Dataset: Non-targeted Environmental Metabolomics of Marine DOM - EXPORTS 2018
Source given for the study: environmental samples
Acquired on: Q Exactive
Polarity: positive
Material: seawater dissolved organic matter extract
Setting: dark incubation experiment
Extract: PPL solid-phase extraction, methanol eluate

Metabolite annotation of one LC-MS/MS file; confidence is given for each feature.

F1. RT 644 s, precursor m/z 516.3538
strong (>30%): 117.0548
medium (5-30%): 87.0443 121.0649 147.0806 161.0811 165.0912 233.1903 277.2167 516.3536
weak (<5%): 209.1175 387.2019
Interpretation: Likely formula C27H46O8 ([M+NH4]+, ion C27H50NO8+). Likely class: Benzene and substituted derivatives.
Annotated peaks: 87.0443 = C4H7O2+; 117.0548 = C5H9O3+; 121.0649 = C8H9O+; 147.0806 = C10H11O+; 161.0811 = C7H13O4+; 165.0912 = C10H13O2+; 209.1175 = C12H17O3+; 233.1903 = C16H25O+; 277.2167 = C18H29O2+; 387.2019 = C19H31O8+; 516.3536 = C27H50NO8+ (precursor)
Ranked candidates for C27H46O8 [M+NH4]+: COC(=O)COCCOCCOCCOCCOCCOc1ccc(C(C)(C)CC(C)(C)C)cc1 (in silico): 0.23; something else: 0.77

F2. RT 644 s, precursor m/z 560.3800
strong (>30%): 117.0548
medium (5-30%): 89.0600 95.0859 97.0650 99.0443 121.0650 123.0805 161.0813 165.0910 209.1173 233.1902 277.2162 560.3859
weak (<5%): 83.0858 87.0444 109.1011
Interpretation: Likely formula C29H50O9 ([M+NH4]+, ion C29H54NO9+). Likely class: Benzene and substituted derivatives.
Annotated peaks: 83.0858 = C6H11+; 87.0444 = C4H7O2+; 89.0600 = C4H9O2+; 95.0859 = C7H11+; 97.0650 = C6H9O+; 99.0443 = C5H7O2+; 109.1011 = C8H13+; 117.0548 = C5H9O3+; 121.0650 = C8H9O+; 161.0813 = C7H13O4+; 165.0910 = C10H13O2+; 209.1173 = C12H17O3+; 233.1902 = C16H25O+; 277.2162 = C18H29O2+; 560.3859 = C29H54NO9+ (precursor)
Ranked candidates for C29H50O9 [M+NH4]+: COC(=O)COCCOCCOCCOCCOCCOCCOc1ccc(C(C)(C)CC(C)(C)C)cc1 (in silico): 0.22; CCCCCCCCc1ccc(OCCOCCOCCOCCOCCOCCOCC(=O)OC)cc1: 0.04; something else: 0.74

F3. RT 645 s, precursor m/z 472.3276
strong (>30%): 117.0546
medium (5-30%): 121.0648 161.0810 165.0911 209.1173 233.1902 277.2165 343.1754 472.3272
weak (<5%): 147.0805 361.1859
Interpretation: The ion is C25H46NO7+. Likely class: Benzene and substituted derivatives.
Annotated peaks: 117.0546 = C5H9O3+; 121.0648 = C8H9O+; 147.0805 = C10H11O+; 161.0810 = C7H13O4+; 165.0911 = C10H13O2+; 209.1173 = C12H17O3+; 233.1902 = C16H25O+; 277.2165 = C18H29O2+; 343.1754 = C17H27O7+; 472.3272 = C25H46NO7+ (precursor)

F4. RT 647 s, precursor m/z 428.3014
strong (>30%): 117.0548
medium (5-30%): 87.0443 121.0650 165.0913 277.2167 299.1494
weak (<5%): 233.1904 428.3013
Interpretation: Likely formula C23H38O6 ([M+NH4]+, ion C23H42NO6+). Likely class: Benzene and substituted derivatives.
Annotated peaks: 87.0443 = C4H7O2+; 117.0548 = C5H9O3+; 121.0650 = C8H9O+; 165.0913 = C10H13O2+; 233.1904 = C16H25O+; 277.2167 = C18H29O2+; 299.1494 = C15H23O6+; 428.3013 = C23H42NO6+ (precursor)
Ranked candidates for C23H38O6 [M+NH4]+: COC(=O)COCCOCCOCCOc1ccc(C(C)(C)CC(C)(C)C)cc1 (in silico): 0.20; CCCCCCCCc1ccc(OCCOCCOCCOCC(=O)OC)cc1: 0.04; something else: 0.76

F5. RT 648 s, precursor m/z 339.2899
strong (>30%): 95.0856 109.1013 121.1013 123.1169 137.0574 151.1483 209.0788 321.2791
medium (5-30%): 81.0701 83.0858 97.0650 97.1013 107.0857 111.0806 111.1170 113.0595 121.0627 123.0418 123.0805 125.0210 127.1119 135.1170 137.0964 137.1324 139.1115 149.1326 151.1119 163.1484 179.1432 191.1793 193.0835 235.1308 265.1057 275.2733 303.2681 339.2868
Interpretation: The ion is C21H39O3+.
Annotated peaks: 81.0701 = C6H9+; 83.0858 = C6H11+; 95.0856 = C7H11+; 97.0650 = C6H9O+; 97.1013 = C7H13+; 107.0857 = C8H11+; 109.1013 = C8H13+; 111.0806 = C7H11O+; 111.1170 = C8H15+; 113.0595 = C6H9O2+; 121.1013 = C9H13+; 123.1169 = C9H15+; 127.1119 = C8H15O+; 135.1170 = C10H15+; 137.0964 = C9H13O+; 137.1324 = C10H17+; 139.1115 = C9H15O+; 149.1326 = C11H17+; 151.1119 = C10H15O+; 151.1483 = C11H19+; 163.1484 = C12H19+; 179.1432 = C12H19O+; 191.1793 = C14H23+; 275.2733 = C20H35+; 303.2681 = C21H35O+; 321.2791 = C21H37O2+; 339.2868 = C21H39O3+ (precursor)

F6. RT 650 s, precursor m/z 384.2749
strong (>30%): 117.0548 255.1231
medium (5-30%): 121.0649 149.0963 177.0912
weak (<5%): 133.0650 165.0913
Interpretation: Likely formula C21H34O5 ([M+NH4]+, ion C21H38NO5+). Likely class: Benzene and substituted derivatives.
Annotated peaks: 117.0548 = C5H9O3+; 121.0649 = C8H9O+; 133.0650 = C9H9O+; 149.0963 = C10H13O+; 165.0913 = C10H13O2+; 177.0912 = C11H13O2+; 255.1231 = C13H19O5+
Ranked candidates for C21H34O5 [M+NH4]+: COC(=O)COCCOCCOc1ccc(C(C)(C)CC(C)(C)C)cc1 (in silico): 0.17; something else: 0.83

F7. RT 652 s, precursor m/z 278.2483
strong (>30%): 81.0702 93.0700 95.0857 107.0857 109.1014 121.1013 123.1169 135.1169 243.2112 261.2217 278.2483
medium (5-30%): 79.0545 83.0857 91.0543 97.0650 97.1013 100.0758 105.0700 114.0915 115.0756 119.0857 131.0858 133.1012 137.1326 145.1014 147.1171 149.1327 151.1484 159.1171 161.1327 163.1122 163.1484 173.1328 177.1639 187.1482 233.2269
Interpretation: The ion is C18H32NO+.
Annotated peaks: 79.0545 = C6H7+; 81.0702 = C6H9+; 83.0857 = C6H11+; 91.0543 = C7H7+; 93.0700 = C7H9+; 95.0857 = C7H11+; 97.0650 = C6H9O+; 97.1013 = C7H13+; 100.0758 = C5H10NO+; 105.0700 = C8H9+; 107.0857 = C8H11+; 109.1014 = C8H13+; 114.0915 = C6H12NO+; 119.0857 = C9H11+; 121.1013 = C9H13+; 123.1169 = C9H15+; 131.0858 = C10H11+; 133.1012 = C10H13+; 135.1169 = C10H15+; 137.1326 = C10H17+; 145.1014 = C11H13+; 147.1171 = C11H15+; 149.1327 = C11H17+; 151.1484 = C11H19+; 161.1327 = C12H17+; 163.1122 = C11H15O+; 163.1484 = C12H19+; 177.1639 = C13H21+; 233.2269 = C17H29+; 243.2112 = C18H27+; 261.2217 = C18H29O+; 278.2483 = C18H32NO+ (precursor)

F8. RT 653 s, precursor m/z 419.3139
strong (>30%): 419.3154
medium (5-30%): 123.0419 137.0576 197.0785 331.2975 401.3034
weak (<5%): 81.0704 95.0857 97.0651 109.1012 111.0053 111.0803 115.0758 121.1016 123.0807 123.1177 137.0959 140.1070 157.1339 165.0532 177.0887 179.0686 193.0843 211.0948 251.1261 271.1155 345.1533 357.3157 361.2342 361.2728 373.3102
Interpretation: Likely formula C24H44O4 ([M+Na]+, ion C24H44NaO4+).
Annotated peaks: 81.0704 = C6H9+; 95.0857 = C7H11+; 97.0651 = C6H9O+; 109.1012 = C8H13+; 111.0053 = C3H4NaO3+; 111.0803 = C7H11O+; 115.0758 = C6H11O2+; 121.1016 = C9H13+; 123.0419 = C5H8NaO2+; 123.1177 = C9H15+; 137.0576 = C6H10NaO2+; 137.0959 = C9H13O+; 165.0532 = C7H10NaO3+; 177.0887 = C9H14NaO2+; 179.0686 = C8H12NaO3+; 193.0843 = C9H14NaO3+; 197.0785 = C8H14NaO4+; 211.0948 = C9H16NaO4+; 251.1261 = C12H20NaO4+; 331.2975 = C21H40NaO+; 361.2728 = C21H38NaO3+; 401.3034 = C24H42NaO3+; 419.3154 = C24H44NaO4+ (precursor)

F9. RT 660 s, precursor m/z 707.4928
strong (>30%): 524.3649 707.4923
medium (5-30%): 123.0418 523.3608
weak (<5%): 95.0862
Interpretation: Unknown.

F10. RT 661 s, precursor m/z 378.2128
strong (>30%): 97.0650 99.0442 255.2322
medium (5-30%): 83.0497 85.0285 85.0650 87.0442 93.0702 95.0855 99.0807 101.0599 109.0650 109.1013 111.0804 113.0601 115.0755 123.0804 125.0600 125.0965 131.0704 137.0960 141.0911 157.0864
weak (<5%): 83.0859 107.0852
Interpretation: Likely formula C17H28O8 ([M+NH4]+, ion C17H32NO8+).
Annotated peaks: 83.0497 = C5H7O+; 83.0859 = C6H11+; 85.0285 = C4H5O2+; 85.0650 = C5H9O+; 87.0442 = C4H7O2+; 93.0702 = C7H9+; 95.0855 = C7H11+; 97.0650 = C6H9O+; 99.0442 = C5H7O2+; 99.0807 = C6H11O+; 101.0599 = C5H9O2+; 107.0852 = C8H11+; 109.0650 = C7H9O+; 109.1013 = C8H13+; 111.0804 = C7H11O+; 113.0601 = C6H9O2+; 115.0755 = C6H11O2+; 125.0600 = C7H9O2+; 125.0965 = C8H13O+; 131.0704 = C6H11O3+; 137.0960 = C9H13O+; 141.0911 = C8H13O2+; 157.0864 = C8H13O3+
Ranked candidates for C17H28O8 [M+NH4]+: C(OCC(COCC1CO1)(COCC1CO1)COCC1CO1)C1CO1: 0.18; something else: 0.82

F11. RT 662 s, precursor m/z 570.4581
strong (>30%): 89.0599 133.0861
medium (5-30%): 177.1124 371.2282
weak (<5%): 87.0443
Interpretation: Likely formula C29H60O9 ([M+NH4]+, ion C29H64NO9+). Likely class: Organooxygen compounds.
Annotated peaks: 87.0443 = C4H7O2+; 89.0599 = C4H9O2+; 133.0861 = C6H13O3+; 177.1124 = C8H17O4+; 371.2282 = C16H35O9+
Ranked candidates for C29H60O9 [M+NH4]+: CCCCCCCCCCCC(C)OCCOCCOCCOCCOCCOCCOCCOCCO: 0.26; CCCCCCCCCCCCCOCCOCCOCCOCCOCCOCCOCCOCCO: 0.14; CCCCCCCCCCC(CC)OCCOCCOCCOCCOCCOCCOCCOCCO (in silico): 0.04; CCCCCCC(CCCCCC)OCCOCCOCCOCCOCCOCCOCCOCCO (in silico): 0.03; something else: 0.53

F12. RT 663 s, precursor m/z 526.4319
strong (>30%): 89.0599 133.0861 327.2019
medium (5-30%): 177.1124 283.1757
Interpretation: Likely formula C27H56O8 ([M+NH4]+, ion C27H60NO8+). Likely class: Organooxygen compounds.
Annotated peaks: 283.1757 = C12H27O7+; 327.2019 = C14H31O8+
Ranked candidates for C27H56O8 [M+NH4]+: CCCCCCCCCCCCCOCCOCCOCCOCCOCCOCCOCCO: 0.19; CCCCCCCCCCCC(C)OCCOCCOCCOCCOCCOCCOCCO (in silico): 0.10; something else: 0.71

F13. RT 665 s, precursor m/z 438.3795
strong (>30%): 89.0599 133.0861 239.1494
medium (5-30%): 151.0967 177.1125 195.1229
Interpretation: Likely formula C23H48O6 ([M+NH4]+, ion C23H52NO6+). Likely class: Organooxygen compounds.
Annotated peaks: 151.0967 = C6H15O4+; 195.1229 = C8H19O5+; 239.1494 = C10H23O6+
Ranked candidates for C23H48O6 [M+NH4]+: 2-[2-[2-[2-(2-tridecoxyethoxy)ethoxy]ethoxy]ethoxy]ethanol, CCCCCCCCCCCCCOCCOCCOCCOCCOCCO: 0.22; CCCCCCCCCCCC(C)OCCOCCOCCOCCOCCO (in silico): 0.05; something else: 0.73

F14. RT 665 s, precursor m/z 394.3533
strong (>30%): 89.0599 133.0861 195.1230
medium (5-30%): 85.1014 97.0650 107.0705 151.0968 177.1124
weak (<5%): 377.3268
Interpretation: Likely formula C21H44O5 ([M+NH4]+, ion C21H48NO5+). Likely class: Organooxygen compounds.
Annotated peaks: 85.1014 = C6H13+; 97.0650 = C6H9O+; 107.0705 = C4H11O3+; 151.0968 = C6H15O4+; 195.1230 = C8H19O5+; 377.3268 = C21H45O5+
Ranked candidates for C21H44O5 [M+NH4]+: 2-[2-[2-(2-tridecoxyethoxy)ethoxy]ethoxy]ethanol, CCCCCCCCCCCCCOCCOCCOCCOCCO: 0.13; 2-[2-[2-(2-tridecan-7-yloxyethoxy)ethoxy]ethoxy]ethanol, CCCCCCC(CCCCCC)OCCOCCOCCOCCO: 0.06; CCCCCCCCCCCC(C)OCCOCCOCCOCCO (in silico): 0.04; something else: 0.77

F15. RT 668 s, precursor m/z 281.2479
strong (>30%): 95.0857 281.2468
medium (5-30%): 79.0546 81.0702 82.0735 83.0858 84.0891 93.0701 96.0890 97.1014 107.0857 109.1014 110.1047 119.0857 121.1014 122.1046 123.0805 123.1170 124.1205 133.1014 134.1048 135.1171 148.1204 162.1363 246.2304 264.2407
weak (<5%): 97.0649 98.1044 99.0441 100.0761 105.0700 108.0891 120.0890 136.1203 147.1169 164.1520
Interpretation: The ion is C18H33O2+.
Annotated peaks: 79.0546 = C6H7+; 81.0702 = C6H9+; 83.0858 = C6H11+; 93.0701 = C7H9+; 95.0857 = C7H11+; 97.0649 = C6H9O+; 97.1014 = C7H13+; 99.0441 = C5H7O2+; 105.0700 = C8H9+; 107.0857 = C8H11+; 109.1014 = C8H13+; 119.0857 = C9H11+; 121.1014 = C9H13+; 123.1170 = C9H15+; 133.1014 = C10H13+; 135.1171 = C10H15+; 147.1169 = C11H15+; 281.2468 = C18H33O2+ (precursor)

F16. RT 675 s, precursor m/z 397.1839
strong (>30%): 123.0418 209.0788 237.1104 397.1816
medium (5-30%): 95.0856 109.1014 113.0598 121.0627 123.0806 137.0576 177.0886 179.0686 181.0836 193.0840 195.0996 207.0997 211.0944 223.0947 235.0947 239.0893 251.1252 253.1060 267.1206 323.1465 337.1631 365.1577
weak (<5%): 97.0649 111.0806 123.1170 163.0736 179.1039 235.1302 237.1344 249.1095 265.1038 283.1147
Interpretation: Likely formula C18H30O8 ([M+Na]+, ion C18H30NaO8+).
Annotated peaks: 95.0856 = C7H11+; 97.0649 = C6H9O+; 109.1014 = C8H13+; 111.0806 = C7H11O+; 113.0598 = C6H9O2+; 121.0627 = C6H10NaO+; 123.0418 = C5H8NaO2+; 123.1170 = C9H15+; 137.0576 = C6H10NaO2+; 163.0736 = C8H12NaO2+; 177.0886 = C9H14NaO2+; 179.0686 = C8H12NaO3+; 179.1039 = C9H16NaO2+; 181.0836 = C8H14NaO3+; 193.0840 = C9H14NaO3+; 195.0996 = C9H16NaO3+; 207.0997 = C10H16NaO3+; 209.0788 = C9H14NaO4+; 211.0944 = C9H16NaO4+; 223.0947 = C10H16NaO4+; 235.0947 = C11H16NaO4+; 235.1302 = C12H20NaO3+; 237.1104 = C11H18NaO4+; 237.1344 = C10H21O6+; 239.0893 = C10H16NaO5+; 249.1095 = C12H18NaO4+; 251.1252 = C12H20NaO4+; 253.1060 = C11H18NaO5+; 267.1206 = C12H20NaO5+; 283.1147 = C12H20NaO6+; 323.1465 = C15H24NaO6+; 337.1631 = C16H26NaO6+; 365.1577 = C17H26NaO7+; 397.1816 = C18H30NaO8+ (precursor)

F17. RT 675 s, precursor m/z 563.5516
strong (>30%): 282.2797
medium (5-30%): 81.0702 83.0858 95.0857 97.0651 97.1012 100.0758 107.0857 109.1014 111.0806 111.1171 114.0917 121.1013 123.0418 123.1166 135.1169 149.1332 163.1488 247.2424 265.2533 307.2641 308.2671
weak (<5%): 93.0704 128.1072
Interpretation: The ion is C36H71N2O2+. Likely class: Fatty Acyls.
Annotated peaks: 81.0702 = C6H9+; 83.0858 = C6H11+; 93.0704 = C7H9+; 95.0857 = C7H11+; 97.0651 = C6H9O+; 97.1012 = C7H13+; 100.0758 = C5H10NO+; 107.0857 = C8H11+; 109.1014 = C8H13+; 111.0806 = C7H11O+; 111.1171 = C8H15+; 114.0917 = C6H12NO+; 121.1013 = C9H13+; 123.1166 = C9H15+; 128.1072 = C7H14NO+; 135.1169 = C10H15+; 149.1332 = C11H17+; 163.1488 = C12H19+; 247.2424 = C18H31+; 265.2533 = C18H33O+; 282.2797 = C18H36NO+; 307.2641 = C20H35O2+

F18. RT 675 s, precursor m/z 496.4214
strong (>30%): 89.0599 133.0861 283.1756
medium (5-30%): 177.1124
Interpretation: Likely formula C26H54O7 ([M+NH4]+, ion C26H58NO7+). Likely class: Organooxygen compounds.
Annotated peaks: 283.1756 = C12H27O7+
Ranked candidates for C26H54O7 [M+NH4]+: 3,6,9,12,15,18-Hexaoxadotriacontan-1-ol, CCCCCCCCCCCCCCOCCOCCOCCOCCOCCOCCO: 0.30; CCCCCCCCCCCCC(C)OCCOCCOCCOCCOCCOCCO (in silico): 0.07; something else: 0.63
